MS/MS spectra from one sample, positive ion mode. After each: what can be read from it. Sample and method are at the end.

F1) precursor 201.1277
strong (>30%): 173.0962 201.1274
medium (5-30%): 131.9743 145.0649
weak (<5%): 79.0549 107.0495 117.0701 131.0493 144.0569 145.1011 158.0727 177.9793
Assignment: Ion formula C14H17O+; adduct and structure open. (p = 1.00). Eluted at 455 s.
Peak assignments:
  79.0549 = C6H7+
  107.0495 = C7H7O+ loss of C7H10
  117.0701 = C9H9+ loss of C5H8O
  131.0493 = C9H7O+ loss of C5H10
  145.0649 = C10H9O+ loss of C4H8
  145.1011 = C11H13+ loss of C3H4O
  173.0962 = C12H13O+ loss of C2H4
  201.1274 = C14H17O+ (precursor)
Ranked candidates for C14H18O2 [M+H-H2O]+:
  3-(4-ethoxyphenyl)cyclohex-2-en-1-ol, CCOc1ccc(C2=CC(O)CCC2)cc1 0.09
  cyclopenten-1-yl-(4-ethoxyphenyl)methanol, CCOc1ccc(C(O)C2=CCCC2)cc1 0.05
  6-(4-ethoxyphenyl)bicyclo[3.1.0]hexan-6-ol, CCOc1ccc(C2(O)C3CCCC32)cc1 0.03
  1-(4-ethoxyphenyl)cyclohex-2-en-1-ol, CCOc1ccc(C2(O)C=CCCC2)cc1 0.03
  none of these 0.80

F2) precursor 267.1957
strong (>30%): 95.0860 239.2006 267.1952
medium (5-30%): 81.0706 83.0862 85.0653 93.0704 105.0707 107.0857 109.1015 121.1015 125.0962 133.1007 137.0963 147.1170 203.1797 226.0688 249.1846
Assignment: Ion formula C16H27O3+; adduct and structure open. (p = 0.99). Eluted at 467 s.
Peak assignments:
  81.0706 = C6H9+
  83.0862 = C6H11+
  85.0653 = C5H9O+
  93.0704 = C7H9+
  95.0860 = C7H11+
  105.0707 = C8H9+
  107.0857 = C8H11+
  109.1015 = C8H13+
  121.1015 = C9H13+
  125.0962 = C8H13O+
  133.1007 = C10H13+
  137.0963 = C9H13O+
  147.1170 = C11H15+
  203.1797 = C15H23+ loss of CH2O2 + H2O
  239.2006 = C15H27O2+ loss of CO
  249.1846 = C16H25O2+ loss of H2O
  267.1952 = C16H27O3+ (precursor)

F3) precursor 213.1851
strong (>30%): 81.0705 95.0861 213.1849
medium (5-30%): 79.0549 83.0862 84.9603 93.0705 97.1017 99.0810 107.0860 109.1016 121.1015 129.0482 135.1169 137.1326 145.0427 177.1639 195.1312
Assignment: Ion formula C13H25O2+; adduct and structure open. (p = 1.00). Eluted at 475 s.
Peak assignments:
  79.0549 = C6H7+
  81.0705 = C6H9+
  83.0862 = C6H11+
  93.0705 = C7H9+
  95.0861 = C7H11+
  97.1017 = C7H13+
  99.0810 = C6H11O+
  107.0860 = C8H11+
  109.1016 = C8H13+
  135.1169 = C10H15+ loss of C3H10O2
  137.1326 = C10H17+ loss of C3H8O2
  177.1639 = C13H21+ loss of 2 H2O
  213.1849 = C13H25O2+ (precursor)

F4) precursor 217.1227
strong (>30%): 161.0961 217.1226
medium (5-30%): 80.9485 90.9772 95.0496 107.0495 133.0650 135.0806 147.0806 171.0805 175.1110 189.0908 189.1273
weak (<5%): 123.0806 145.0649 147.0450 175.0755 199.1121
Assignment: Ion formula C14H17O2+; adduct and structure open. (p = 0.99). Eluted at 483 s.
Peak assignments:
  95.0496 = C6H7O+
  107.0495 = C7H7O+
  123.0806 = C8H11O+ loss of C6H6O
  133.0650 = C9H9O+ loss of C5H8O
  135.0806 = C9H11O+ loss of C5H6O
  145.0649 = C10H9O+ loss of C4H8O
  147.0450 = C9H7O2+ loss of C5H10
  147.0806 = C10H11O+ loss of C4H6O
  161.0961 = C11H13O+ loss of C3H4O
  171.0805 = C12H11O+ loss of C2H6O
  175.0755 = C11H11O2+ loss of C3H6
  175.1110 = C12H15O+ loss of C2H2O
  189.0908 = C12H13O2+ loss of C2H4
  189.1273 = C13H17O+ loss of CO
  199.1121 = C14H15O+ loss of H2O
  217.1226 = C14H17O2+ (precursor)

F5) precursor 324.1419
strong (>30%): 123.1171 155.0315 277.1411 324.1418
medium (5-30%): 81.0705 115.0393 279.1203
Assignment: C14H23NNaO6+; most likely C14H23NO6 as [M+Na]+. No structure assigned. Class: Fatty Acyls. (p = 0.97). Eluted at 502 s.
Peak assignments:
  81.0705 = C6H9+
  115.0393 = C5H7O3+
  123.1171 = C9H15+
  155.0315 = C5H8NaO4+
  279.1203 = C13H20NaO5+ loss of CH3NO
  324.1418 = C14H23NNaO6+ (precursor)

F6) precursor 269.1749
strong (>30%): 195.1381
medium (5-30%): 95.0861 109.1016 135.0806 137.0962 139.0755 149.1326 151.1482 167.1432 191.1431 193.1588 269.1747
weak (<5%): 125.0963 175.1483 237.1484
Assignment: C15H25O4+; most likely C15H24O4 as [M+H]+. No structure assigned. (p = 0.91). Eluted at 504 s.
Peak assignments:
  95.0861 = C7H11+
  109.1016 = C8H13+
  125.0963 = C8H13O+
  135.0806 = C9H11O+
  137.0962 = C9H13O+
  139.0755 = C8H11O2+
  149.1326 = C11H17+
  151.1482 = C11H19+
  167.1432 = C11H19O+
  175.1483 = C13H19+ loss of C2H6O4
  191.1431 = C13H19O+ loss of C2H6O3
  193.1588 = C13H21O+ loss of C2H4O3
  195.1381 = C12H19O2+ loss of C3H6O2
  237.1484 = C14H21O3+ loss of CH4O
  269.1747 = C15H25O4+ (precursor)

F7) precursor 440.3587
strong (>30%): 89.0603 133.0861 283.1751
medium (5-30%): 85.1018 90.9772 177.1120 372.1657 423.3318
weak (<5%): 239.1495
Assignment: C22H50NO7+; most likely C22H46O7 as [M+NH4]+. No structure assigned. Class: Organooxygen compounds. (p = 0.98). Eluted at 554 s.
Peak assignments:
  85.1018 = C6H13+
  89.0603 = C4H9O2+
  133.0861 = C6H13O3+
  177.1120 = C8H17O4+
  239.1495 = C10H23O6+
  283.1751 = C12H27O7+
  423.3318 = C22H47O7+ loss of NH3
Ranked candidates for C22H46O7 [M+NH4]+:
  CCCCCCCCCCOCCOCCOCCOCCOCCOCCO 0.45
  CC(C)CCCCCCCOCCOCCOCCOCCOCCOCCO 0.06
  none of these 0.49

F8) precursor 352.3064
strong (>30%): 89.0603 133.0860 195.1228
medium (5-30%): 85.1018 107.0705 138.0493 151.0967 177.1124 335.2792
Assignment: C18H42NO5+; most likely C18H38O5 as [M+NH4]+. No structure assigned. Class: Organooxygen compounds. (p = 0.98). Eluted at 554 s.
Peak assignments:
  85.1018 = C6H13+
  107.0705 = C4H11O3+
  151.0967 = C6H15O4+
  195.1228 = C8H19O5+
  335.2792 = C18H39O5+ loss of NH3
Ranked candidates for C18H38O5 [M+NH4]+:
  2-[2-[2-(2-decoxyethoxy)ethoxy]ethoxy]ethanol, CCCCCCCCCCOCCOCCOCCOCCO 0.37
  2-[2-[2-[2-(8-methylnonoxy)ethoxy]ethoxy]ethoxy]ethanol, CC(C)CCCCCCCOCCOCCOCCOCCO 0.05
  none of these 0.58

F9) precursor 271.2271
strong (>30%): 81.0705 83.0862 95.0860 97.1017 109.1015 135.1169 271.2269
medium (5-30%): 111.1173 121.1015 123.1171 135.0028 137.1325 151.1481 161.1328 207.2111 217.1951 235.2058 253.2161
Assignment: C16H31O3+; most likely C16H30O3 as [M+H]+. No structure assigned. (p = 0.91). Eluted at 556 s.
Peak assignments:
  81.0705 = C6H9+
  83.0862 = C6H11+
  95.0860 = C7H11+
  97.1017 = C7H13+
  109.1015 = C8H13+
  111.1173 = C8H15+
  121.1015 = C9H13+
  123.1171 = C9H15+
  135.1169 = C10H15+
  137.1325 = C10H17+
  151.1481 = C11H19+
  207.2111 = C15H27+ loss of CH2O2 + H2O
  217.1951 = C16H25+ loss of 3 H2O
  235.2058 = C16H27O+ loss of 2 H2O
  253.2161 = C16H29O2+ loss of H2O
  271.2269 = C16H31O3+ (precursor)

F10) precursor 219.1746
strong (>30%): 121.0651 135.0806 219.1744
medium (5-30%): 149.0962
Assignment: Ion formula C15H23O+; adduct and structure open. (p = 1.00). Eluted at 563 s.
Peak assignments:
  121.0651 = C8H9O+ loss of C7H14
  135.0806 = C9H11O+ loss of C6H12
  149.0962 = C10H13O+ loss of C5H10
  219.1744 = C15H23O+ (precursor)

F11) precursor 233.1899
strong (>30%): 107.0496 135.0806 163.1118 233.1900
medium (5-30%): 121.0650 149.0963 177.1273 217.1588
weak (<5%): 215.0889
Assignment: Ion formula C16H25O+; adduct and structure open. (p = 0.99). Eluted at 568 s.
Peak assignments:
  107.0496 = C7H7O+
  121.0650 = C8H9O+
  135.0806 = C9H11O+ loss of C7H14
  149.0963 = C10H13O+ loss of C6H12
  163.1118 = C11H15O+ loss of C5H10
  177.1273 = C12H17O+ loss of C4H8
  217.1588 = C15H21O+ loss of CH4
  233.1900 = C16H25O+ (precursor)

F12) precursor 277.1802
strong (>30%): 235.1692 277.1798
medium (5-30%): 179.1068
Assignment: Ion formula C17H25O3+; adduct and structure open. (p = 0.99). Eluted at 568 s.
Peak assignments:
  179.1068 = C11H15O2+ loss of C6H10O
  235.1692 = C15H23O2+ loss of C2H2O
  277.1798 = C17H25O3+ (precursor)

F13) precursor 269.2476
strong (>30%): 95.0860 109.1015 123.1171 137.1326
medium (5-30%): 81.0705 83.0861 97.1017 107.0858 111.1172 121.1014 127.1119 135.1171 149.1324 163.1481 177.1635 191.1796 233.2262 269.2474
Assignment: C17H33O2+; most likely C17H32O2 as [M+H]+. No structure assigned. (p = 0.83). Eluted at 572 s.
Peak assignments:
  81.0705 = C6H9+
  83.0861 = C6H11+
  95.0860 = C7H11+
  97.1017 = C7H13+
  107.0858 = C8H11+
  109.1015 = C8H13+
  111.1172 = C8H15+
  121.1014 = C9H13+
  123.1171 = C9H15+
  127.1119 = C8H15O+
  135.1171 = C10H15+
  137.1326 = C10H17+
  191.1796 = C14H23+ loss of C3H10O2
  233.2262 = C17H29+ loss of 2 H2O
  269.2474 = C17H33O2+ (precursor)

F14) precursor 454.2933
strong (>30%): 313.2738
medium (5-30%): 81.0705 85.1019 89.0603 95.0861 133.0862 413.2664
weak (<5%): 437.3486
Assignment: Lipid: LPE 16:0 (C21H44NO7P, [M+H]+). Eluted at 574 s.
Peak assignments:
  81.0705 = C6H9+
  85.1019 = C6H13+
  89.0603 = C4H9O2+
  95.0861 = C7H11+
  133.0862 = C6H13O3+
  313.2738 = C19H37O3+
  413.2664 = C19H42O7P+ loss of C2H3N

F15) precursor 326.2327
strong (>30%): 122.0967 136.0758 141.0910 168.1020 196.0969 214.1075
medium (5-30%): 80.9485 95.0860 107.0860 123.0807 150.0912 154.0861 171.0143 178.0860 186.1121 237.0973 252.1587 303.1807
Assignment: C18H32NO4+; most likely C18H31NO4 as [M+H]+. No structure assigned. (p = 0.97). Eluted at 576 s.
Peak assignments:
  95.0860 = C7H11+
  107.0860 = C8H11+
  122.0967 = C8H12N+
  123.0807 = C8H11O+
  136.0758 = C8H10NO+
  141.0910 = C8H13O2+
  150.0912 = C9H12NO+
  154.0861 = C8H12NO2+
  168.1020 = C9H14NO2+
  178.0860 = C10H12NO2+
  186.1121 = C9H16NO3+
  196.0969 = C10H14NO3+
  214.1075 = C10H16NO4+
  252.1587 = C14H22NO3+ loss of C4H10O

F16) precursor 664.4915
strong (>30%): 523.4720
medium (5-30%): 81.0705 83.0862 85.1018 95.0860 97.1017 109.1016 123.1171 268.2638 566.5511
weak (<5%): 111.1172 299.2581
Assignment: Lipid: PE 30:0 (C35H70NO8P, [M+H]+). Eluted at 577 s.
Peak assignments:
  81.0705 = C6H9+
  83.0862 = C6H11+
  85.1018 = C6H13+
  95.0860 = C7H11+
  97.1017 = C7H13+
  109.1016 = C8H13+
  111.1172 = C8H15+
  123.1171 = C9H15+
  268.2638 = C17H34NO+
  299.2581 = C18H35O3+
  523.4720 = C33H63O4+

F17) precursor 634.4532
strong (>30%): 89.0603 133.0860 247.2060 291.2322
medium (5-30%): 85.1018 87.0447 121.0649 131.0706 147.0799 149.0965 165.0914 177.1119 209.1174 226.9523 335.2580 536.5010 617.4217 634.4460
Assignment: Level 2: Nonoxynol-9 | C33H60O10 | [M+NH4]+ | c1cc(CCCCCCCCC)ccc1OCCOCCOCCOCCOCCOCCOCCOCCOCCO. Compound class: Phenol ethers. Eluted at 580 s.
Peak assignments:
  85.1018 = C6H13+ from *CCCCCC
  87.0447 = C4H7O2+
  89.0603 = C4H9O2+ from *CCOCCO
  121.0649 = C8H9O+
  131.0706 = C6H11O3+
  133.0860 = C6H13O3+ from *CCOCCOCCO
  147.0799 = C10H11O+
  149.0965 = C10H13O+
  165.0914 = C10H13O2+
  177.1119 = C8H17O4+ from *CCOCCOCCOCCO
  209.1174 = C12H17O3+
  247.2060 = C17H27O+ from *CCOc1ccc(CCCCCCCCC)cc1
  291.2322 = C19H31O2+ from *CCOCCOc1ccc(CCCCCCCCC)cc1
  335.2580 = C21H35O3+ from *CCOCCOCCOc1ccc(CCCCCCCCC)cc1
  634.4460 = C33H64NO10+ (precursor)

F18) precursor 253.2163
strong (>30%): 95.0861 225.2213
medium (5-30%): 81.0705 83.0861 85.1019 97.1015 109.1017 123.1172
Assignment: Ion formula C16H29O2+; adduct and structure open. Class: Fatty Acyls. (p = 1.00). Eluted at 585 s.
Peak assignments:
  81.0705 = C6H9+
  83.0861 = C6H11+
  85.1019 = C6H13+
  95.0861 = C7H11+
  97.1015 = C7H13+
  109.1017 = C8H13+
  123.1172 = C9H15+
  225.2213 = C15H29O+ loss of CO

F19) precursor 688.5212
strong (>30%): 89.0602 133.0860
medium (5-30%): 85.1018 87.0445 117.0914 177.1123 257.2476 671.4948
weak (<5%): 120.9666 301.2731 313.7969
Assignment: C34H74NO12+; most likely C34H70O12 as [M+NH4]+. No structure assigned. Class: Organooxygen compounds. (p = 0.97). Eluted at 586 s.
Peak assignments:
  85.1018 = C6H13+
  87.0445 = C4H7O2+
  89.0602 = C4H9O2+
  117.0914 = C6H13O2+
  133.0860 = C6H13O3+
  177.1123 = C8H17O4+
  257.2476 = C16H33O2+
  301.2731 = C18H37O3+
  671.4948 = C34H71O12+ loss of NH3
Ranked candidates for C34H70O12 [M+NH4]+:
  CCCCCCCCCCCCOCCOCCOCCOCCOCCOCCOCCOCCOCCOCCOCCO 0.46
  CCCCCCCCCCOCC(C)OCC(C)OCCOCCOCCOCCOCCOCCOCCOCCOCCO (in silico) 0.06
  none of these 0.48

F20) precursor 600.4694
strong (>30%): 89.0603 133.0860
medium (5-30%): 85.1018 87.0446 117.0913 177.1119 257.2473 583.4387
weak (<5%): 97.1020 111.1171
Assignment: C30H66NO10+; most likely C30H62O10 as [M+NH4]+. No structure assigned. Class: Organooxygen compounds. (p = 0.96). Eluted at 588 s.
Peak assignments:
  85.1018 = C6H13+
  87.0446 = C4H7O2+
  89.0603 = C4H9O2+
  97.1020 = C7H13+
  111.1171 = C8H15+
  117.0913 = C6H13O2+
  133.0860 = C6H13O3+
  177.1119 = C8H17O4+
  257.2473 = C16H33O2+
Ranked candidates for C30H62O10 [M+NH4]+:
  CCCCCCCCCCOCC(C)OCC(C)OCCOCCOCCOCCOCCOCCOCCO 0.51
  Polidocanol, CCCCCCCCCCCCOCCOCCOCCOCCOCCOCCOCCOCCOCCO 0.03
  none of these 0.46

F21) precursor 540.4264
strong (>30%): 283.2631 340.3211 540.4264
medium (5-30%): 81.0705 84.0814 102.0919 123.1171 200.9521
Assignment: Ion formula C31H58NO6+; adduct and structure open. Class: Fatty Acyls. (p = 0.99). Eluted at 588 s.
Peak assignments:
  81.0705 = C6H9+
  84.0814 = C5H10N+
  102.0919 = C5H12NO+
  123.1171 = C9H15+
  283.2631 = C18H35O2+
  340.3211 = C21H42NO2+
  540.4264 = C31H58NO6+ (precursor)

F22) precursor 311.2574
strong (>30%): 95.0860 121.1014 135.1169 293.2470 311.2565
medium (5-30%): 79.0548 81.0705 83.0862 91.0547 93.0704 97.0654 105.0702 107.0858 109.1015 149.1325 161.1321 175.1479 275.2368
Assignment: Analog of FA 20:2; mass difference +1.9793, +O -CH2. (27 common, 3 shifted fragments) So [M+H]+ of C19H34O3. The formula is firmer than the structure. Eluted at 589 s.
Peak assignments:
  79.0548 = C6H7+
  81.0705 = C6H9+
  83.0862 = C6H11+
  91.0547 = C7H7+
  93.0704 = C7H9+
  95.0860 = C7H11+
  97.0654 = C6H9O+
  105.0702 = C8H9+
  107.0858 = C8H11+
  109.1015 = C8H13+
  121.1014 = C9H13+
  135.1169 = C10H15+
  149.1325 = C11H17+
  161.1321 = C12H17+
  275.2368 = C19H31O+ loss of 2 H2O
  293.2470 = C19H33O2+ loss of H2O
  311.2565 = C19H35O3+ (precursor)

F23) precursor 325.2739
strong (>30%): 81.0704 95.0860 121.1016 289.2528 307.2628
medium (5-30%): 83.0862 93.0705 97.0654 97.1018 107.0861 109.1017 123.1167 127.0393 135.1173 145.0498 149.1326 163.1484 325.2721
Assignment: Ion formula C20H37O3+; adduct and structure open. (p = 0.99). Eluted at 602 s.
Peak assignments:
  81.0704 = C6H9+
  83.0862 = C6H11+
  93.0705 = C7H9+
  95.0860 = C7H11+
  97.0654 = C6H9O+
  97.1018 = C7H13+
  107.0861 = C8H11+
  109.1017 = C8H13+
  121.1016 = C9H13+
  123.1167 = C9H15+
  127.0393 = C6H7O3+
  135.1173 = C10H15+
  149.1326 = C11H17+
  163.1484 = C12H19+
  289.2528 = C20H33O+ loss of 2 H2O
  307.2628 = C20H35O2+ loss of H2O
  325.2721 = C20H37O3+ (precursor)

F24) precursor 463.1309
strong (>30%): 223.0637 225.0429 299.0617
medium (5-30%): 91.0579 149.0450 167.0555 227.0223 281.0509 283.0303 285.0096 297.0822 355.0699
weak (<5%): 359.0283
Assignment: Ion formula C23H22F3N2O3S+; adduct and structure open. (p = 0.92). Eluted at 606 s.
Peak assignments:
  91.0579 = C4H11S+
  283.0303 = C15H9NO3S+•
  297.0822 = C20H10FN2+
  299.0617 = C16H13NO3S+•
  355.0699 = C19H10F3N2O2+

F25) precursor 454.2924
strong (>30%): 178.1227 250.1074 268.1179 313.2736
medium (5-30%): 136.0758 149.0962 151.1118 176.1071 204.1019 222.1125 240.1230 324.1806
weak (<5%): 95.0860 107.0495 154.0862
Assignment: Fragments are those of a lysophosphatidylethanolamine. Mass fits LPE 16:0, C21H44NO7P, as [M+H]+. Eluted at 608 s.
Peak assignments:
  95.0860 = C7H11+
  107.0495 = C7H7O+
  136.0758 = C8H10NO+
  149.0962 = C10H13O+
  151.1118 = C10H15O+
  154.0862 = C8H12NO2+
  176.1071 = C11H14NO+
  178.1227 = C11H16NO+
  204.1019 = C12H14NO2+
  222.1125 = C12H16NO3+
  240.1230 = C12H18NO4+
  313.2736 = C19H37O3+

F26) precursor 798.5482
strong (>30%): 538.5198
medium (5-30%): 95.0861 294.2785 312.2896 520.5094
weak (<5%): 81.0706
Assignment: C40H81NO12P+; most likely C40H80NO12P as [M+H]+. No structure assigned. Class: Sphingolipids. (p = 0.96). Eluted at 608 s.
Peak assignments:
  81.0706 = C6H9+
  95.0861 = C7H11+
  294.2785 = C19H36NO+
  312.2896 = C19H38NO2+
  520.5094 = C34H66NO2+
  538.5198 = C34H68NO3+

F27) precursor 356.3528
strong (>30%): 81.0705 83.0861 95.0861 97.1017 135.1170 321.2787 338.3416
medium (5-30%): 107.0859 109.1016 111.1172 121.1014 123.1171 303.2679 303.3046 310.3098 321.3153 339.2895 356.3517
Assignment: Ion formula C22H46NO2+; adduct and structure open. (p = 0.95). Eluted at 612 s.
Peak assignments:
  81.0705 = C6H9+
  83.0861 = C6H11+
  95.0861 = C7H11+
  97.1017 = C7H13+
  107.0859 = C8H11+
  109.1016 = C8H13+
  111.1172 = C8H15+
  121.1014 = C9H13+
  123.1171 = C9H15+
  135.1170 = C10H15+
  303.3046 = C22H39+ loss of 2 H2O + NH3
  310.3098 = C20H40NO+ loss of C2H6O
  321.3153 = C22H41O+ loss of H2O + NH3
  338.3416 = C22H44NO+ loss of H2O
  356.3517 = C22H46NO2+ (precursor)

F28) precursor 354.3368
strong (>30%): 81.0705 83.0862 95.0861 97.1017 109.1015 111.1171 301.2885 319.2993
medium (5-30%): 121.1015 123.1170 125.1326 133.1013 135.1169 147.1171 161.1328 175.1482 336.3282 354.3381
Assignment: Ion formula C22H44NO2+; adduct and structure open. (p = 0.96). Eluted at 621 s.
Peak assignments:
  81.0705 = C6H9+
  83.0862 = C6H11+
  95.0861 = C7H11+
  97.1017 = C7H13+
  109.1015 = C8H13+
  111.1171 = C8H15+
  121.1015 = C9H13+
  123.1170 = C9H15+
  125.1326 = C9H17+
  133.1013 = C10H13+
  135.1169 = C10H15+
  147.1171 = C11H15+
  161.1328 = C12H17+
  175.1482 = C13H19+
  301.2885 = C22H37+ loss of 2 H2O + NH3
  319.2993 = C22H39O+ loss of H2O + NH3
  354.3381 = C22H44NO2+ (precursor)

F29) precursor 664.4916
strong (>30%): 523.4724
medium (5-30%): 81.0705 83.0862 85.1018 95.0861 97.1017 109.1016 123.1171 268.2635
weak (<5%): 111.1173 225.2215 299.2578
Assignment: Lipid: PE 30:0 (C35H70NO8P, [M+H]+). Eluted at 623 s.
Peak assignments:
  81.0705 = C6H9+
  83.0862 = C6H11+
  85.1018 = C6H13+
  95.0861 = C7H11+
  97.1017 = C7H13+
  109.1016 = C8H13+
  111.1173 = C8H15+
  123.1171 = C9H15+
  225.2215 = C15H29O+
  268.2635 = C17H34NO+
  299.2578 = C18H35O3+
  523.4724 = C33H63O4+

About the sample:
Species: Mus musculus
Instrument: Q Exactive
Preparation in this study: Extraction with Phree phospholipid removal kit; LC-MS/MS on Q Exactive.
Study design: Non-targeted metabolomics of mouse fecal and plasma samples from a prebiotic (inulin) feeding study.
Extract: Phree phospholipid removal kit
Treatment: inulin prebiotic
Dataset: Plasma and Fecal Samples
Tags: metabolomics, plasma
MassIVE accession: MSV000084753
